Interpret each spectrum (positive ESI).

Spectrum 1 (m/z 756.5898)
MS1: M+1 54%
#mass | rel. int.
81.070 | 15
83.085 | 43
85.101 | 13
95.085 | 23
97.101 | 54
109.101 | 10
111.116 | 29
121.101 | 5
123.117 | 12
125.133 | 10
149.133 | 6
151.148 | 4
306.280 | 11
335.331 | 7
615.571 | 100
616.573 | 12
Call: The ion is C43H83NO7P+. RT = 940 s CE 30.
Fragment ions: 81.070 C6H9+; 83.085 C6H11+; 85.101 C6H13+; 95.085 C7H11+; 97.101 C7H13+; 109.101 C8H13+; 111.116 C8H15+; 121.101 C9H13+; 123.117 C9H15+; 125.133 C9H17+; 149.133 C11H17+; 151.148 C11H19+; 615.571 C41H75O3+

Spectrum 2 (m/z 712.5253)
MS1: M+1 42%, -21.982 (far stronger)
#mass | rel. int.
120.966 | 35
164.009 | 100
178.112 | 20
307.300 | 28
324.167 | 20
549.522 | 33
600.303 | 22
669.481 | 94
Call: C38H76NNaO7P+; most likely C38H76NO7P as [M+Na]+. No structure assigned. Class: Glycerophospholipids. RT = 935 s CE 30.
Fragment ions: 164.009 C2H8NNaO4P+; 669.481 C36H71NaO7P+

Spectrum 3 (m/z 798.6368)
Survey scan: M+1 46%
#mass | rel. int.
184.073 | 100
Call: Lipid: PC O-38:3 (C46H88NO7P, [M+H]+). RT = 940 s CE 30.
Fragment ions: 184.073 C5H15NO4P+

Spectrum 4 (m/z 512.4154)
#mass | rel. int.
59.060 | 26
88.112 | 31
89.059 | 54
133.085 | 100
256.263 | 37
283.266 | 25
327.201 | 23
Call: The ion is C26H58NO8+. Class: Organooxygen compounds. RT = 941 s CE 30.
Fragment ions: 89.059 C4H9O2+; 133.085 C6H13O3+; 256.263 C16H34NO+; 327.201 C14H31O8+

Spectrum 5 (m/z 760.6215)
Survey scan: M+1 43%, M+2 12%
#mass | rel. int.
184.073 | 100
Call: Level 3: PC O-35:1 | C43H86NO7P | [M+H]+. RT = 934 s CE 30.
Fragment ions: 184.073 C5H15NO4P+

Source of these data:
Organism: Caenorhabditis elegans
Instrument: Thermo Orbitrap ID-X Tribrid
Sample metadata: material: whole worms (day 1 adults); time: day 1 adult; genotype: wild type; method: positive mode lipidomics, C18; medium: NGM plates with OP50, 51 mM NaCl; chromatography: Reversed phase; Thermo Accucore Vanquish C18+ UHPLC (100 x 2.1mm, 1.5um)
Project: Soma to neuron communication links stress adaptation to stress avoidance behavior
